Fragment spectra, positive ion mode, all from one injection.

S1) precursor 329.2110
79.0549=21.9 "C6H7+", 81.0705=41.2 "C6H9+"
91.0548=22.7 "C7H7+", 93.0705=23.6 "C7H9+"
101.0602=100.0 "C5H9O2+", 105.0703=28.1 "C8H9+"
107.0860=20.2 "C8H11+", 119.0858=39.1 "C9H11+"
129.0548=90.5 "C6H9O3+", 131.0857=21.9 "C10H11+"
133.1013=25.8 "C10H13+", 137.0962=28.3 "C9H13O+"
143.0856=20.5 "C11H11+", 145.1012=17.4
157.1013=28.6 "C12H13+", 159.0806=28.7 "C11H11O+"
161.0961=21.3 "C11H13O+", 171.1169=26.3 "C13H15+"
173.0961=20.6 "C12H13O+", 181.1012=19.7 "C14H13+"
199.1118=29.9 "C14H15O+", 213.1275=27.1 "C15H17O+"
227.0833=18.6, 233.1535=16.9 "C15H21O2+ (C6H8O lost)"
269.1302=81.6, 297.1248=66.1
297.1831=39.5, 329.2109=59.5 "precursor"
The ion is C21H29O3+. (p = 0.99). Observed at 10.5 min.

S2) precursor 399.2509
83.0862=22.8 "C6H11+", 98.9847=17.5 "H4O4P+"
101.0966=24.0 "C6H13O+ (*CCOCCCC)", 125.0001=5.3 "C2H6O4P+"
143.0105=16.4 "C2H8O5P+", 199.0731=100.0 "C6H16O5P+"
299.1619=36.9 "C12H28O6P+ (*OP(=O)(OCCOCCCC)OCCOCCCC)", 399.2554=5.7 "precursor"
Level 2: Tri(butoxyethyl)phosphate | C18H39O7P | [M+H]+ | C(COCCCC)OP(=O)(OCCOCCCC)OCCOCCCC Isomers are not excluded. Observed at 10.4 min.

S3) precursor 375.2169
79.0549=48.5 "C6H7+", 81.0706=51.3 "C6H9+"
91.0548=43.6 "C7H7+", 93.0705=64.3 "C7H9+"
95.0861=51.1 "C7H11+", 105.0702=55.4 "C8H9+"
107.0860=58.6 "C8H11+", 109.1015=43.5 "C8H13+"
111.0808=78.1 "C7H11O+", 119.0858=59.3 "C9H11+"
121.1017=38.1 "C9H13+", 131.0856=48.3 "C10H11+"
133.1014=52.8 "C10H13+", 139.0755=98.4 "C8H11O2+"
143.0856=38.8 "C11H11+", 145.1015=46.3
149.0597=58.5 "C9H9O2+", 157.1013=73.1 "C12H13+"
171.1173=36.8 "C13H15+", 223.1485=51.5 "C17H19+"
265.1587=49.7 "C19H21O+", 269.1540=75.6 "C18H21O2+"
283.1697=58.2 "C19H23O2+ (C3H8O3 lost)", 293.1533=47.4
297.1853=49.3 "C20H25O2+ (C2H6O3 lost)", 311.1648=100.0 "C20H23O3+ (C2H8O2 lost)"
315.1948=47.8, 343.1900=69.6
The ion is C22H31O5+. (p = 1.00). Observed at 10.5 min.

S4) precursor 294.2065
161.0962=34.8 "C11H13O+", 165.0548=19.3 "C9H9O3+"
175.1120=10.1 "C12H15O+", 179.1068=8.9 "C11H15O2+"
203.1068=42.3, 221.1174=100.0 "C13H17O3+ (C4H11N lost)"
The ion is C17H28NO3+. Class: Benzene and substituted derivatives. (p = 1.00). Observed at 10.4 min.

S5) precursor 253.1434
81.0705=25.2 "C6H9+", 83.0863=17.3 "C6H11+"
93.0705=16.3 "C7H9+", 95.0860=32.4 "C7H11+"
99.0445=17.9 "C5H7O2+", 105.0702=23.5 "C8H9+"
107.0861=21.3 "C8H11+", 109.1016=20.4 "C8H13+"
119.0859=25.8 "C9H11+", 121.1015=18.8 "C9H13+"
123.0808=17.6 "C8H11O+", 123.1172=35.4 "C9H15+"
129.0548=21.6 "C6H9O3+", 133.1013=30.0 "C10H13+"
137.0599=21.4 "C8H9O2+", 139.0756=20.5 "C8H11O2+"
147.1170=40.2 "C11H15+", 153.0914=27.9 "C9H13O2+"
161.1327=18.4 "C12H17+ (C2H4O4 lost)", 165.0549=24.4 "C9H9O3+ (C5H12O lost)"
165.0912=22.5 "C10H13O2+ (C4H8O2 lost)", 165.1275=36.5 "C11H17O+ (C3H4O3 lost)"
175.1486=25.2 "C13H19+ (CH2O4 lost)", 193.1222=55.1 "C12H17O2+ (C2H4O2 lost)"
193.1590=21.0, 221.1174=100.0 "C13H17O3+ (CH4O lost)"
221.1530=62.1, 235.1687=29.3
The ion is C14H21O4+. (p = 0.99). Observed at 10.3 min.

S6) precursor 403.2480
79.0550=16.5 "C6H7+", 81.0705=18.2 "C6H9+"
91.0547=19.1 "C7H7+", 93.0704=25.7 "C7H9+"
95.0497=15.2 "C6H7O+", 95.0860=70.6 "C7H11+"
105.0704=33.5 "C8H9+", 107.0859=28.5 "C8H11+"
109.0651=16.0 "C7H9O+", 109.1015=28.3 "C8H13+"
119.0859=32.1 "C9H11+", 121.1014=17.7 "C9H13+"
123.0810=13.6 "C8H11O+", 131.0856=23.0 "C10H11+"
133.1014=100.0 "C10H13+", 135.0806=15.6 "C9H11O+"
137.0961=25.0 "C9H13O+", 145.1014=13.6
149.0963=21.9 "C10H13O+", 151.0753=19.7 "C9H11O2+"
159.1171=13.5 "C12H15+", 161.1326=41.3 "C12H17+"
169.0861=31.5 "C9H13O3+", 177.0912=17.1 "C11H13O2+"
195.1016=16.4 "C11H15O3+", 371.2234=18.6 "C23H31O4+ (CH4O lost)"
385.2388=15.4 "C24H33O4+ (H2O lost)", 403.2534=22.5 "precursor"
The ion is C24H35O5+. (p = 1.00). Observed at 10.5 min.

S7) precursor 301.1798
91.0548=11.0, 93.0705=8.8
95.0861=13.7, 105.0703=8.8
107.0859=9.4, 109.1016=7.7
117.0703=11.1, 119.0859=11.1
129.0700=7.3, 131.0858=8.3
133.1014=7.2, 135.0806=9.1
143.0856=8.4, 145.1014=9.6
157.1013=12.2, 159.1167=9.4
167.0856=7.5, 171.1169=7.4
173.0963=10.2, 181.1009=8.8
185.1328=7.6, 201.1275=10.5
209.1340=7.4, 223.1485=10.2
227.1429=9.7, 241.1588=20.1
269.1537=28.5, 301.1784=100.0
Unknown. Observed at 10.3 min.

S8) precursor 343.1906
101.0602=12.7 "C5H9O2+", 105.0339=5.6 "C7H5O+"
129.0549=54.7 "C6H9O3+", 163.0754=9.2 "C10H11O2+"
231.1381=19.4 "C15H19O2+", 241.1224=100.0 "C16H17O2+"
269.1538=10.4 "C18H21O2+ (C3H6O2 lost)", 311.1642=72.3 "C20H23O3+ (CH4O lost)"
343.1902=6.6 "precursor"
The ion is C21H27O4+. (p = 1.00). Observed at 10.5 min.

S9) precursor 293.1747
107.0859=4.7 "C8H11+", 111.0444=5.2 "C6H7O2+"
121.1014=3.8 "C9H13+", 133.1013=2.9 "C10H13+"
137.0963=3.3 "C9H13O+", 145.1013=3.5
149.0962=5.8 "C10H13O+", 149.1327=3.7 "C11H17+"
153.0548=7.5 "C8H9O3+", 159.0806=3.3 "C11H11O+"
163.1118=4.9 "C11H15O+", 165.0911=4.8 "C10H13O2+"
173.0962=3.7 "C12H13O+", 181.0496=19.1 "C9H9O4+"
191.1067=10.5 "C12H15O2+", 195.1016=3.3 "C11H15O3+ (C6H10O lost)"
205.1224=3.9 "C13H17O2+ (C4H8O2 lost)", 209.1173=25.1 "C12H17O3+ (C5H8O lost)"
219.1015=7.8 "C13H15O3+ (C4H10O lost)", 233.1539=7.1 "C15H21O2+ (C2H4O2 lost)"
233.1895=3.7, 237.1122=69.9 "C13H17O4+ (C4H8 lost)"
251.1277=6.8 "C14H19O4+ (C3H6 lost)", 261.1492=5.2 "C16H21O3+ (CH4O lost)"
261.1853=11.9, 293.1751=100.0 "precursor"
Ion C17H25O4+, likely [M+H]+ of C17H24O4; structure open. (p = 0.79). Observed at 10.4 min.

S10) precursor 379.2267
91.0548=4.5 "C7H7+", 93.0704=4.2 "C7H9+"
105.0703=6.4 "C8H9+", 119.0858=10.9 "C9H11+"
129.0185=18.3, 130.0218=6.1
133.1013=100.0 "C10H13+", 145.1012=4.4
147.0806=8.4 "C10H11O+", 159.0806=5.1 "C11H11O+"
171.1169=7.9 "C13H15+", 185.0809=6.9
186.0842=6.6, 199.1118=8.4 "C14H15O+"
213.1275=4.4 "C15H17O+", 227.1070=5.5 "C15H15O2+"
241.1223=10.4 "C16H17O2+", 347.1394=4.1
361.2169=4.7 "C25H29O2+ (H2O lost)", 379.2277=5.3 "precursor"
Best ion formula, uncertain: C25H31O3+. (p = 0.59). Observed at 10.5 min.

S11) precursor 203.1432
119.0857=3.3 "C9H11+ (C5H8O lost)", 143.0855=1.4 "C11H11+ (C3H8O lost)"
157.1012=6.7 "C12H13+ (C2H6O lost)", 159.1169=1.3 "C12H15+ (C2H4O lost)"
161.0961=1.6 "C11H13O+ (C3H6 lost)", 161.1324=2.7 "C12H17+ (C2H2O lost)"
170.1089=14.7 "C13H14+•", 185.1325=32.5 "C14H17+ (H2O lost)"
203.1430=100.0 "precursor"
The ion is C14H19O+. (p = 1.00). Observed at 10.4 min.

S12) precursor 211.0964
81.0705=39.3 "C6H9+", 93.0704=14.5 "C7H9+"
95.0861=100.0 "C7H11+", 97.0652=18.8 "C6H9O+"
101.0238=70.8 "C4H5O3+", 105.0704=23.2 "C8H9+"
107.0860=12.1 "C8H11+", 109.0652=39.6 "C7H9O+"
109.1015=18.2 "C8H13+", 111.0808=51.2 "C7H11O+"
115.0757=16.0 "C6H11O2+ (C5H4O2 lost)", 119.0858=25.7 "C9H11+ (C2H4O4 lost)"
121.1015=17.8 "C9H13+ (C2H2O4 lost)", 123.0807=65.6 "C8H11O+ (C3H4O3 lost)"
129.0913=31.7 "C7H13O2+ (C4H2O2 lost)", 133.1013=16.6 "C10H13+ (CH2O4 lost)"
135.1168=18.4, 137.0598=13.7 "C8H9O2+ (C3H6O2 lost)"
137.1327=44.0, 141.0547=12.3 "C7H9O3+ (C4H6O lost)"
143.0341=44.5 "C6H7O4+ (C5H8 lost)", 151.0755=84.2 "C9H11O2+ (C2H4O2 lost)"
155.1066=17.8 "C9H15O2+ (C2O2 lost)", 161.1325=74.9
169.1013=12.5, 179.1432=75.0
183.1018=26.7 "C10H15O3+ (CO lost)", 211.0967=98.9 "precursor"
The ion is C11H15O4+. (p = 0.98). Observed at 10.3 min.

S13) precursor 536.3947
81.0705=2.3 "C6H9+", 82.0657=1.6 "C5H8N+"
86.0970=2.2 "C5H12N+", 93.0704=1.8 "C7H9+"
95.0862=3.6 "C7H11+", 104.1075=18.8 "C5H14NO+"
105.0704=1.8 "C8H9+", 107.0859=2.4 "C8H11+"
109.1017=2.0 "C8H13+", 113.0965=1.7 "C7H13O+"
119.0858=2.4 "C9H11+", 121.1014=2.4 "C9H13+"
133.1012=2.0 "C10H13+", 144.0658=1.8 "C6H10NO3+"
147.1168=2.2 "C11H15+", 156.1022=2.8 "C8H14NO2+"
159.1171=1.5 "C12H15+", 184.0736=2.9 "C9H12O4+•"
210.1854=1.5 "C13H24NO+", 220.1695=1.8 "C14H22NO+"
238.1802=8.9 "C14H24NO2+", 312.2169=1.9 "C17H30NO4+"
426.3372=3.9 "C28H44NO2+", 444.3472=6.1 "C28H46NO3+ (C3H8O3 lost)"
462.3579=2.0 "C28H48NO4+ (C3H6O2 lost)", 500.3757=4.3 "C31H50NO4+ (2 H2O lost)"
518.3847=10.4 "C31H52NO5+ (H2O lost)", 536.3954=100.0 "precursor"
Best ion formula, uncertain: C31H54NO6+. (p = 0.88). Observed at 10.3 min.

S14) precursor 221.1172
81.0706=22.5 "C6H9+", 85.0291=100.0 "C4H5O2+"
95.0861=26.4 "C7H11+", 105.0703=36.9 "C8H9+"
107.0860=26.5 "C8H11+", 109.0650=19.3 "C7H9O+"
109.1018=23.2 "C8H13+", 119.0859=53.9 "C9H11+"
121.1012=18.7 "C9H13+", 123.0804=19.0 "C8H11O+ (C5H6O2 lost)"
133.1014=61.5 "C10H13+ (C3H4O3 lost)", 137.0598=35.3 "C8H9O2+ (C5H8O lost)"
139.0755=48.8 "C8H11O2+ (C5H6O lost)", 147.0804=31.1 "C10H11O+ (C3H6O2 lost)"
147.1168=52.3 "C11H15+ (C2H2O3 lost)", 151.0758=21.5 "C9H11O2+ (C4H6O lost)"
151.1116=27.2 "C10H15O+ (C3H2O2 lost)", 153.0913=46.6 "C9H13O2+ (C4H4O lost)"
161.0963=65.5 "C11H13O+ (C2H4O2 lost)", 161.1324=53.0
165.0554=33.3 "C9H9O3+ (C4H8 lost)", 165.0912=59.0 "C10H13O2+ (C3H4O lost)"
175.1120=92.7 "C12H15O+ (CH2O2 lost)", 175.1481=20.7
179.1071=23.5 "C11H15O2+ (C2H2O lost)", 193.1221=19.5 "C12H17O2+ (CO lost)"
203.1060=21.8, 221.1172=89.6 "precursor"
The ion is C13H17O3+. (p = 1.00). Observed at 10.3 min.

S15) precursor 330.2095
81.0705=6.2 "C6H9+", 90.0556=37.4 "C3H8NO2+"
93.0704=6.4 "C7H9+", 95.0861=4.6 "C7H11+"
102.0919=8.5 "C5H12NO+", 105.0704=4.3 "C8H9+"
107.0860=6.0 "C8H11+", 109.1017=4.3 "C8H13+"
119.0858=7.5 "C9H11+", 120.0892=6.1
127.0578=7.0 "C7H11S+", 133.1013=4.8 "C10H13+"
135.1170=11.9 "C10H15+", 137.0962=4.3 "C9H13O+"
169.1047=100.0 "C10H17S+", 186.1312=14.7 "C10H20NS+"
215.1100=5.1 "C11H19O2S+", 229.1259=46.4 "C12H21O2S+"
246.1524=22.1 "C12H24NO2S+ (C5H8O lost)", 270.1888=31.3 "C15H28NOS+ (C2H4O2 lost)"
298.1870=11.3, 312.2544=7.1
330.2121=12.6 "precursor"
Ion C17H32NO3S+, likely [M+H]+ of C17H31NO3S; structure open. (p = 0.91). Observed at 10.5 min.

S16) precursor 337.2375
81.0705=12.7 "C6H9+", 93.0705=4.4 "C7H9+"
95.0861=8.8 "C7H11+", 107.0859=5.3 "C8H11+"
109.0652=5.1 "C7H9O+", 109.1016=5.9 "C8H13+"
111.0444=13.1 "C6H7O2+", 119.0859=4.1 "C9H11+"
121.1015=5.3 "C9H13+", 125.0600=5.5 "C7H9O2+"
133.1014=4.9 "C10H13+", 137.0599=100.0 "C8H9O2+"
147.1169=6.9 "C11H15+", 149.0963=4.5 "C10H13O+"
149.1326=5.2 "C11H17+", 161.0961=6.8 "C11H13O+"
161.1326=5.4 "C12H17+", 163.1119=4.6 "C11H15O+"
175.1120=7.3 "C12H15O+", 175.1480=4.3 "C13H19+"
179.1066=4.8 "C11H15O2+", 193.1226=4.3 "C12H17O2+"
231.2107=7.2 "C17H27+", 241.1948=5.6 "C18H25+ (C2H8O4 lost)"
259.2058=11.8 "C18H27O+ (C2H6O3 lost)", 277.2165=11.8 "C18H29O2+ (C2H4O2 lost)"
305.2112=57.5 "C19H29O3+ (CH4O lost)", 323.2217=22.1 "C19H31O4+ (CH2 lost)"
The ion is C20H33O4+. (p = 1.00). Observed at 10.5 min.

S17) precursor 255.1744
79.0549=10.7 "C6H7+", 95.0861=8.1 "C7H11+"
105.0703=9.3 "C8H9+", 107.0860=10.8 "C8H11+"
109.1014=6.6 "C8H13+", 119.0859=9.2 "C9H11+"
121.1016=18.4 "C9H13+", 133.1013=6.2 "C10H13+"
135.0804=6.0 "C9H11O+", 137.0963=15.0 "C9H13O+"
143.0854=6.3 "C11H11+", 145.1012=15.2
157.1012=8.3 "C12H13+ (C6H10O lost)", 163.1113=6.2 "C11H15O+ (C7H8 lost)"
171.0805=7.8 "C12H11O+ (C6H12 lost)", 171.1169=11.9 "C13H15+ (C5H8O lost)"
181.1014=6.1 "C14H13+ (C4H10O lost)", 185.0958=6.3 "C13H13O+ (C5H10 lost)"
195.1176=10.2 "C15H15+ (C3H8O lost)", 197.1325=6.5 "C15H17+ (C3H6O lost)"
199.1121=9.3 "C14H15O+ (C4H8 lost)", 209.1337=6.2 "C16H17+ (C2H6O lost)"
211.1484=7.9 "C16H19+ (C2H4O lost)", 213.1283=5.3 "C15H17O+ (C3H6 lost)"
214.2164=6.5, 237.1644=6.7 "C18H21+ (H2O lost)"
240.1141=6.5, 255.1749=100.0 "precursor"
The ion is C18H23O+. (p = 1.00). Observed at 10.4 min.

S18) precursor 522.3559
86.0970=18.8 "C5H12N+", 104.1074=84.5 "C5H14NO+"
125.0001=8.1 "C2H6O4P+", 184.0734=100.0 "C5H15NO4P+"
504.3451=8.4 "C26H51NO6P+ (H2O lost)", 522.3558=19.6 "precursor"
Lipid: LPC 18:1 (C26H52NO7P, [M+H]+). Double-bond position and branching are not determined. Observed at 10.4 min.

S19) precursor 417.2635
79.0550=29.5 "C6H7+", 81.0705=39.8 "C6H9+"
91.0547=24.3 "C7H7+", 93.0703=31.5 "C7H9+"
95.0496=18.1 "C6H7O+", 95.0860=44.4 "C7H11+"
105.0703=30.8 "C8H9+", 107.0859=38.8 "C8H11+"
109.0652=23.0 "C7H9O+", 119.0858=33.1 "C9H11+"
121.1015=34.6 "C9H13+", 131.0856=38.2 "C10H11+"
133.1014=28.2 "C10H13+", 145.1013=24.4
147.0804=20.3 "C10H11O+", 149.0964=20.3 "C10H13O+"
157.1012=28.9 "C12H13+", 159.1169=32.9 "C12H15+"
173.0964=18.1 "C12H13O+", 197.1327=19.4 "C15H17+"
215.1428=29.9 "C15H19O+", 227.1794=19.0 "C17H23+"
243.1379=43.2 "C16H19O2+", 321.2214=24.4 "C23H29O+ (C2H8O4 lost)"
367.2290=19.3 "C24H31O3+ (CH6O2 lost)", 385.1324=61.9
385.2404=19.4, 399.2531=100.0 "C25H35O4+ (H2O lost)"
The ion is C25H37O5+. (p = 1.00). Observed at 10.5 min.

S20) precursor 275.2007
79.0548=12.2 "C6H7+", 81.0705=18.2 "C6H9+"
91.0548=15.6 "C7H7+", 93.0705=20.7 "C7H9+"
95.0862=19.7 "C7H11+", 105.0704=20.0 "C8H9+"
107.0860=20.3 "C8H11+", 109.1016=18.1 "C8H13+"
117.0702=9.2 "C9H9+", 119.0859=26.5 "C9H11+"
121.1016=22.2 "C9H13+", 131.0858=18.5 "C10H11+"
133.1014=22.9 "C10H13+", 135.1171=14.6 "C10H15+"
145.1013=21.9, 147.1169=14.7 "C11H15+"
159.1170=16.2 "C12H15+", 161.1326=10.7 "C12H17+"
173.1328=15.8 "C13H17+", 175.1483=11.1 "C13H19+"
187.1481=9.2 "C14H19+ (C4H8O2 lost)", 201.1275=10.3 "C14H17O+ (C4H10O lost)"
215.1449=12.5, 215.1794=54.3 "C16H23+ (C2H4O2 lost)"
229.1954=9.5 "C17H25+ (CH2O2 lost)", 239.1792=10.3 "C18H23+ (2 H2O lost)"
257.1900=27.2 "C18H25O+ (H2O lost)", 275.2003=100.0 "precursor"
The ion is C18H27O2+. (p = 1.00). Observed at 10.6 min.

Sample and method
Source given for the study: environmental samples
Mass spectrometer: Q Exactive
Study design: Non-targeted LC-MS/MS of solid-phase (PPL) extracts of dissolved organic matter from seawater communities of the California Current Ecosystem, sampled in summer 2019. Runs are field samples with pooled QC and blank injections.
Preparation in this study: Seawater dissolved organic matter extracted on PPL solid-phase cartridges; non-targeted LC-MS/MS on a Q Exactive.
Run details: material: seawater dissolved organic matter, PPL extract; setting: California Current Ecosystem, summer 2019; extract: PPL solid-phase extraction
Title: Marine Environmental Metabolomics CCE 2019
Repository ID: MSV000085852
